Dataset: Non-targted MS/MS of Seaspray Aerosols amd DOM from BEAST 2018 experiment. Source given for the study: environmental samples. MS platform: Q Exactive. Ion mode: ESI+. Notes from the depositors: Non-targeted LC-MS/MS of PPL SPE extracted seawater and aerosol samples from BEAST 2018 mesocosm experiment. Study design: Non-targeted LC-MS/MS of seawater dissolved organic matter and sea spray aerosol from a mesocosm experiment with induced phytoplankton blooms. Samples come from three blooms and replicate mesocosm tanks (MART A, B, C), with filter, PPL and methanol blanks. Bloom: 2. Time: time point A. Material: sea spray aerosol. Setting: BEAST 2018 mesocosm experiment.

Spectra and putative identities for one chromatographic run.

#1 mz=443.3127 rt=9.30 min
> 50 %: 81.070 [C6H9+], 93.069 [C7H9+], 95.085 [C7H11+], 107.085 [C8H11+], 109.100 [C8H13+], 121.100 [C9H13+], 123.116 [C9H15+], 133.100 [C10H13+], 425.299, 443.318. 15–50 %: 83.085 [C6H11+], 105.069 [C8H9+], 119.085 [C9H11+], 135.116 [C10H15+], 145.100 [C11H13+], 147.116 [C11H15+], 159.116 [C12H15+], 407.292 [C28H39O2+ (loss of 2 H2O)].
ID: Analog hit: Bufalin | CC12CCC(O)CC1CCC1C2CCC2(C)C(c3ccc(=O)oc3)CCC12O | [M+H]+ | delta +56.0626 | +C4H8. That gives C28H42O4 ([M+H]+). The formula is firmer than the structure.

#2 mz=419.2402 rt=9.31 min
> 50 %: 125.095 [C8H13O+], 127.111 [C8H15O+]. 15–50 %: 81.070 [C6H9+], 107.085 [C8H11+], 109.101 [C8H13+], 145.121 [C8H17O2+], 149.022 [C8H5O3+]. 4–15 %: 83.085 [C6H11+], 85.064 [C5H9O+], 93.069 [C7H9+], 95.085 [C7H11+], 97.101 [C7H13+], 111.116 [C8H15+], 119.085 [C9H11+], 121.100 [C9H13+], 129.127 [C8H17O+], 133.100 [C10H13+], 419.237 [C24H35O6+ (precursor)].
ID: Tentative composition C24H35O6+. Estimated probability 0.65.

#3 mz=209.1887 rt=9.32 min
> 50 %: 153.126 [C10H17O+ (loss of C4H8)], 209.189 [C14H25O+ (precursor)]. 15–50 %: 83.085 [C6H11+], 95.085 [C7H11+], 107.085 [C8H11+], 109.100 [C8H13+], 125.095 [C8H13O+ (loss of C6H12)], 135.116 [C10H15+ (loss of C4H10O)]. 4–15 %: 81.069 [C6H9+], 85.101 [C6H13+], 93.069 [C7H9+], 97.064 [C6H9O+], 111.080 [C7H11O+ (loss of C7H14)], 121.100 [C9H13+ (loss of C5H12O)], 123.116 [C9H15+ (loss of C5H10O)], 149.132 [C11H17+ (loss of C3H8O)], 167.142 [C11H19O+ (loss of C3H6)], 191.178 [C14H23+ (loss of H2O)].
ID: The ion is C14H25O+. Estimated probability 1.00.
Candidates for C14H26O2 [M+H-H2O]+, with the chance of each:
2,4,7,9-Tetramethyl-5-decyne-4,7-diol, CC(C)CC(C)(O)C#CC(C)(O)CC(C)C 0.30
something else 0.70

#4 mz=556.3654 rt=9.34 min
> 50 %: 117.090 [C6H13O2+]. 15–50 %: 175.132 [C9H19O3+]. 4–15 %: 101.059 [C5H9O2+], 103.075 [C5H11O2+], 115.075 [C6H11O2+], 173.080 [C8H13O4+], 289.163 [C14H25O6+], 347.204. ≤ 4 %: 113.059.
ID: C26H54NO11+; most likely C26H50O11 as [M+NH4]+. No structure assigned. Estimated probability 0.99.

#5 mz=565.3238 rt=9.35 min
> 50 %: 547.313 [C33H43N2O5+ (loss of H2O)]. 15–50 %: 85.064 [C5H9O+], 419.266 [C27H35N2O2+], 529.302 [C33H41N2O4+ (loss of 2 H2O)], 565.322 [C33H45N2O6+ (precursor)]. 4–15 %: 226.121 [C15H16NO+], 417.251 [C27H33N2O2+], 445.246 [C28H33N2O3+].
ID: C33H45N2O6+; most likely C33H44N2O6 as [M+H]+. No structure assigned. Estimated probability 0.87.

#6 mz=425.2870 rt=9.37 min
> 50 %: 109.100 [C8H13+]. 15–50 %: 95.048 [C6H7O+], 155.069 [C8H11O3+]. 4–15 %: 81.069 [C6H9+], 83.049 [C5H7O+], 93.069 [C7H9+], 95.085 [C7H11+], 107.085 [C8H11+], 109.064 [C7H9O+], 121.100 [C9H13+], 123.116 [C9H15+], 135.116 [C10H15+], 137.059 [C8H9O2+], 151.111 [C10H15O+], 159.116 [C12H15+], 177.126 [C12H17O+], 193.157 [C13H21O+], 205.121 [C13H17O2+].
ID: The ion is C24H41O6+. Estimated probability 1.00.

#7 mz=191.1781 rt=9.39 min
> 50 %: 135.116 [C10H15+ (loss of C4H8)]. 15–50 %: 83.085 [C6H11+], 93.069 [C7H9+ (loss of C7H14)], 105.962, 107.085 [C8H11+ (loss of C6H12)], 119.085 [C9H11+ (loss of C5H12)], 121.100 [C9H13+ (loss of C5H10)], 191.178 [C14H23+ (precursor)]. 4–15 %: 79.054 [C6H7+], 91.054 [C7H7+], 95.085 [C7H11+ (loss of C7H12)], 105.069 [C8H9+ (loss of C6H14)], 109.100 [C8H13+ (loss of C6H10)], 133.100 [C10H13+ (loss of C4H10)], 149.132 [C11H17+ (loss of C3H6)], 149.952, 167.962. ≤ 4 %: 120.093.
ID: The ion is C14H23+. Estimated probability 1.00.

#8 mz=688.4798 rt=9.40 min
> 50 %: 131.069 [C6H11O3+]. 15–50 %: 117.090 [C6H13O2+]. 4–15 %: 103.075 [C5H11O2+], 115.075 [C6H11O2+], 175.132 [C9H19O3+], 189.111 [C9H17O4+].
ID: C33H70NO13+; most likely C33H66O13 as [M+NH4]+. No structure assigned. Estimated probability 0.98.
Candidates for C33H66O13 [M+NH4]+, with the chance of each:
CC(O)COC(C)COC(C)COC(C)COC(C)COC(C)COC(C)COC(C)COC(C)COC(C)COC(C)C(=O)O (in silico) 0.12
CC(O)COC(C)COC(C)COC(C)COC(C)COC(C)COC(C)COC(C)COC(C)COC(C)COCCC(=O)O 0.06
something else 0.82

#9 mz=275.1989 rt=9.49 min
> 50 %: 191.142 [C13H19O+ (loss of C5H8O)]. 15–50 %: 85.101 [C6H13+], 111.080 [C7H11O+], 111.116 [C8H15+], 135.079 [C9H11O+], 181.121 [C11H17O2+ (loss of C7H10)], 275.199 [C18H27O2+ (precursor)]. 4–15 %: 93.069 [C7H9+], 95.085 [C7H11+], 109.064 [C7H9O+], 121.100 [C9H13+], 123.080 [C8H11O+], 133.100 [C10H13+], 159.064, 159.116 [C12H15+], 173.131 [C13H17+], 199.147 [C15H19+ (loss of C3H8O2)], 257.188 [C18H25O+ (loss of H2O)].
ID: The ion is C18H27O2+. Estimated probability 1.00.

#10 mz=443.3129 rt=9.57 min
> 50 %: 81.070 [C6H9+], 95.085 [C7H11+], 107.085 [C8H11+], 109.101 [C8H13+], 121.100 [C9H13+], 123.116 [C9H15+], 133.100 [C10H13+], 425.299. 15–50 %: 83.085 [C6H11+], 93.069 [C7H9+], 105.069 [C8H9+], 111.080, 119.085 [C9H11+], 135.116 [C10H15+], 145.100 [C11H13+], 147.116 [C11H15+], 159.116 [C12H15+], 407.290.
ID: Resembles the [M+H]+ spectrum of Bufalin (CC12CCC(O)CC1CCC1C2CCC2(C)C(c3ccc(=O)oc3)CCC12O, m/z 387.2530); the precursor differs by +C4H8. Ion C28H43O4+, neutral C28H42O4. The formula is firmer than the structure.

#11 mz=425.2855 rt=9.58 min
> 50 %: 109.101 [C8H13+], 425.287 [C24H41O6+ (precursor)]. 15–50 %: 81.070 [C6H9+], 83.085 [C6H11+], 93.069 [C7H9+], 95.049 [C6H7O+], 95.085 [C7H11+], 105.069 [C8H9+], 107.085 [C8H11+], 119.085 [C9H11+], 121.100 [C9H13+], 123.116 [C9H15+], 133.100 [C10H13+], 135.116 [C10H15+], 145.100 [C11H13+], 155.069 [C8H11O3+], 159.116 [C12H15+], 407.290.
ID: C24H41O6+ fits the precursor and fragments; [M+H]+ of C24H40O6. Structure not assigned.

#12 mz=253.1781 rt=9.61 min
> 50 %: 141.054 [C7H9O3+], 179.105 [C11H15O2+ (loss of C4H10O)], 253.178 [C15H25O3+ (precursor)]. 15–50 %: 95.085 [C7H11+], 98.983, 109.100 [C8H13+], 111.043 [C6H7O2+], 133.100 [C10H13+], 151.111 [C10H15O+], 197.116 [C11H17O3+ (loss of C4H8)], 207.173 [C14H23O+ (loss of CH2O2)]. 4–15 %: 81.069 [C6H9+], 107.085 [C8H11+], 121.100 [C9H13+], 137.095 [C9H13O+], 149.132 [C11H17+], 161.095, 235.168 [C15H23O2+ (loss of H2O)].
ID: C15H25O3+; most likely C15H24O3 as [M+H]+. No structure assigned. Estimated probability 0.85.

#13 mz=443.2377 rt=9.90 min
> 50 %: 443.238 [C24H36NaO6+ (precursor)]. 4–15 %: 167.103 [C8H16NaO2+], 169.119 [C8H18NaO2+], 189.015 [C8H6NaO4+], 315.118 [C16H20NaO5+], 317.134 [C16H22NaO5+]. ≤ 4 %: 81.070 [C6H9+], 83.085 [C6H11+], 93.069 [C7H9+], 95.085 [C7H11+], 107.085 [C8H11+], 109.100 [C8H13+], 119.085 [C9H11+], 121.100 [C9H13+], 123.116 [C9H15+], 133.100 [C10H13+], 135.116 [C10H15+], 171.004.
ID: C24H36NaO6+; most likely C24H36O6 as [M+Na]+. No structure assigned. Estimated probability 0.99.

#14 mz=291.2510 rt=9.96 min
> 50 %: 85.101 [C6H13+], 89.059, 151.096 [C6H15O4+]. 15–50 %: 133.085. 4–15 %: 81.070 [C6H9+], 83.085 [C6H11+], 95.085 [C7H11+], 107.070 [C4H11O3+], 107.085 [C8H11+], 109.100 [C8H13+], 121.100 [C9H13+], 191.142, 273.183. ≤ 4 %: 99.116, 133.100, 135.116, 147.116, 273.220.
ID: C16H35O4+; most likely C16H34O4 as [M+H]+. No structure assigned. Class: Organooxygen compounds. Estimated probability 0.96.
Candidates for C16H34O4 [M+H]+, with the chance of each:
2-[2-(2-decoxyethoxy)ethoxy]ethanol, CCCCCCCCCCOCCOCCOCCO 0.30
2-[2-[2-(8-methylnonoxy)ethoxy]ethoxy]ethanol, CC(C)CCCCCCCOCCOCCOCCO 0.16
2-[2-[2-(7-methylnonoxy)ethoxy]ethoxy]ethanol, CCC(C)CCCCCCOCCOCCOCCO 0.06
2-[2-[2-(3-methylnonoxy)ethoxy]ethoxy]ethanol, CCCCCCC(C)CCOCCOCCOCCO 0.06
something else 0.42

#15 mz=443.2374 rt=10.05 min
> 50 %: 443.238 [C24H36NaO6+ (precursor)]. 15–50 %: 167.103 [C8H16NaO2+], 189.014 [C8H6NaO4+], 315.118 [C16H20NaO5+], 317.134 [C16H22NaO5+]. 4–15 %: 169.119 [C8H18NaO2+]. ≤ 4 %: 81.069 [C6H9+], 83.085 [C6H11+], 93.069 [C7H9+], 95.085 [C7H11+], 107.085 [C8H11+], 109.100 [C8H13+], 119.085 [C9H11+], 121.100 [C9H13+], 123.116 [C9H15+], 127.111 [C8H15O+], 145.100 [C11H13+], 171.004.
ID: C24H36NaO6+; most likely C24H36O6 as [M+Na]+. No structure assigned. Estimated probability 0.99.

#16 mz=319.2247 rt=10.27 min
> 50 %: 319.225 [C20H31O3+ (precursor)]. 15–50 %: 255.209 [C19H27+ (loss of CH2O2 + H2O)], 273.220 [C19H29O+ (loss of CH2O2)]. 4–15 %: 81.069 [C6H9+], 93.069 [C7H9+], 95.085 [C7H11+], 107.085 [C8H11+], 109.100 [C8H13+], 121.100 [C9H13+], 123.116 [C9H15+], 133.100 [C10H13+], 147.116 [C11H15+], 149.095 [C10H13O+], 149.132 [C11H17+], 165.126 [C11H17O+], 191.142 [C13H19O+], 217.157 [C15H21O+], 301.214 [C20H29O2+ (loss of H2O)].
ID: The ion is C20H31O3+. Estimated probability 1.00.

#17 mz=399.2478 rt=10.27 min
> 50 %: 199.072 [C6H16O5P+]. 15–50 %: 83.085 [C6H11+], 98.983 [H4O4P+], 101.095 [C6H13O+], 143.009 [C2H8O5P+], 299.160 [C12H28O6P+]. 4–15 %: 124.999 [C2H6O4P+], 399.248 [C18H40O7P+ (precursor)]. ≤ 4 %: 243.098 [C8H20O6P+].
ID: Putatively Tri(butoxyethyl)phosphate (C18H39O7P, [M+H]+): C(CC)COCCOP(=O)(OCCOCCCC)OCCOCCCC No standard was run, so an isomer is possible.

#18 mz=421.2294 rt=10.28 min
> 50 %: 421.230 [C18H39NaO7P+ (precursor)]. 15–50 %: 146.981 [C2H5NaO4P+], 321.142 [C12H27NaO6P+]. 4–15 %: 203.043 [C6H13NaO4P+], 221.053 [C6H15NaO5P+]. ≤ 4 %: 141.087 [C6H14NaO2+].
ID: The ion is C18H39NaO7P+. Estimated probability 1.00.

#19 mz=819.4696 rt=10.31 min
> 50 %: 421.230 [C18H39NaO7P+]. 15–50 %: 146.981, 321.141 [C12H27NaO6P+]. 4–15 %: 221.053 [C6H15NaO5P+]. ≤ 4 %: 203.043.
ID: The ion is C36H78NaO14P2+. Class: Organic phosphoric acids and derivatives. Estimated probability 0.99.

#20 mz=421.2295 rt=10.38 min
> 50 %: 421.230 [C18H39NaO7P+ (precursor)]. 15–50 %: 146.981 [C2H5NaO4P+], 321.142 [C12H27NaO6P+]. 4–15 %: 203.043 [C6H13NaO4P+], 221.053 [C6H15NaO5P+]. ≤ 4 %: 141.088 [C6H14NaO2+].
ID: The ion is C18H39NaO7P+. Estimated probability 1.00.

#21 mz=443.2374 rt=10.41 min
> 50 %: 317.134 [C16H22NaO5+], 443.236 [C24H36NaO6+ (precursor)]. 15–50 %: 83.086, 149.022 [C8H5O3+]. 4–15 %: 81.070, 95.086, 97.101 [C7H13+], 107.085 [C8H11+], 109.100 [C8H13+], 119.085 [C9H11+], 121.100 [C9H13+], 123.116 [C9H15+], 133.100 [C10H13+], 145.100 [C11H13+], 169.120, 189.015 [C8H6NaO4+], 315.118 [C16H20NaO5+], 402.194.
ID: C24H36NaO6+; most likely C24H36O6 as [M+Na]+. No structure assigned. Estimated probability 0.95.

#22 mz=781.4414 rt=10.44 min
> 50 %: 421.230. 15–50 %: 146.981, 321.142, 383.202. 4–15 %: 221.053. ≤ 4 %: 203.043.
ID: Not annotated.

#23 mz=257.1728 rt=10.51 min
> 50 %: 257.173 [C14H25O4+ (precursor)]. 15–50 %: 81.069 [C6H9+]. 4–15 %: 79.054 [C6H7+], 99.080 [C6H11O+]. ≤ 4 %: 89.059, 169.121 [C10H17O2+ (loss of C4H8O2)].
ID: The ion is C14H25O4+. Estimated probability 0.98.

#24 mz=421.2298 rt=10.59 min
> 50 %: 421.230 [C18H39NaO7P+ (precursor)]. 15–50 %: 146.981 [C2H5NaO4P+], 321.142 [C12H27NaO6P+]. 4–15 %: 149.022, 203.043 [C6H13NaO4P+], 221.054 [C6H15NaO5P+]. ≤ 4 %: 95.085, 109.100, 141.088 [C6H14NaO2+].
ID: C18H39NaO7P+; most likely C18H39O7P as [M+Na]+. No structure assigned. Estimated probability 0.99.
Candidates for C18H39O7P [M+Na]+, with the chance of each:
Tri(butoxyethyl)phosphate, CCCCOCCOP(=O)(OCCOCCCC)OCCOCCCC 0.17
something else 0.83

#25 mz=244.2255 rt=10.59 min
> 50 %: 244.226 [C14H30NO2+ (precursor)]. 15–50 %: 88.075 [C4H10NO+], 111.116 [C8H15+]. 4–15 %: 83.085 [C6H11+], 85.101 [C6H13+], 109.101 [C8H13+], 116.106 [C6H14NO+], 129.127 [C8H17O+]. ≤ 4 %: 95.085 [C7H11+], 97.100 [C7H13+], 107.085 [C8H11+], 135.116, 184.205 [C12H26N+ (loss of C2H4O2)].
ID: The ion is C14H30NO2+. Estimated probability 0.98.

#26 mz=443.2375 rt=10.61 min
> 50 %: 443.237 [C24H36NaO6+ (precursor)]. 4–15 %: 81.070 [C6H9+], 83.085 [C6H11+], 95.085 [C7H11+], 107.085 [C8H11+], 109.100 [C8H13+], 123.116 [C9H15+], 149.022 [C8H5O3+], 183.098 [C8H16NaO3+], 189.015 [C8H6NaO4+], 301.139 [C16H22NaO4+], 313.103 [C16H18NaO5+], 331.113 [C16H20NaO6+], 425.227 [C24H34NaO5+ (loss of H2O)]. ≤ 4 %: 97.101 [C7H13+], 121.100 [C9H13+], 179.105 [C11H15O2+], 425.302.
ID: C24H36NaO6+; most likely C24H36O6 as [M+Na]+. No structure assigned. Estimated probability 0.99.

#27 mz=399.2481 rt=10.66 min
> 50 %: 199.072 [C6H16O5P+]. 15–50 %: 83.085 [C6H11+], 101.095 [C6H13O+], 143.009 [C2H8O5P+], 299.160 [C12H28O6P+]. 4–15 %: 98.983 [H4O4P+], 124.999 [C2H6O4P+]. ≤ 4 %: 243.098 [C8H20O6P+], 255.155.
ID: Level 2: Tri(butoxyethyl)phosphate | C18H39O7P | [M+H]+ | CCCCOCCOP(=O)(OCCOCCCC)OCCOCCCC

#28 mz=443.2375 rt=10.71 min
> 50 %: 443.238 [C24H36NaO6+ (precursor)]. 4–15 %: 183.098 [C8H16NaO3+], 331.113 [C16H20NaO6+]. ≤ 4 %: 81.070 [C6H9+], 83.085 [C6H11+], 95.085 [C7H11+], 107.085 [C8H11+], 109.100 [C8H13+], 119.085 [C9H11+], 121.100 [C9H13+], 123.116 [C9H15+], 133.100 [C10H13+], 145.100 [C11H13+], 149.022 [C8H5O3+], 171.004, 189.015 [C8H6NaO4+], 301.139 [C16H22NaO4+], 425.297.
ID: C24H36NaO6+; most likely C24H36O6 as [M+Na]+. No structure assigned. Estimated probability 0.93.

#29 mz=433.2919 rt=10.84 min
> 50 %: 143.069 [C7H11O3+]. 15–50 %: 83.049 [C5H7O+], 95.085 [C7H11+], 125.059 [C7H9O2+]. 4–15 %: 81.069 [C6H9+], 93.069 [C7H9+], 97.064 [C6H9O+], 107.085 [C8H11+], 109.100 [C8H13+], 119.085 [C9H11+], 121.100 [C9H13+], 133.100 [C10H13+], 135.116 [C10H15+], 145.100 [C11H13+], 147.116 [C11H15+], 149.022 [C8H5O3+], 159.116 [C12H15+], 175.147 [C13H19+].
ID: The ion is C26H41O5+. Estimated probability 1.00.
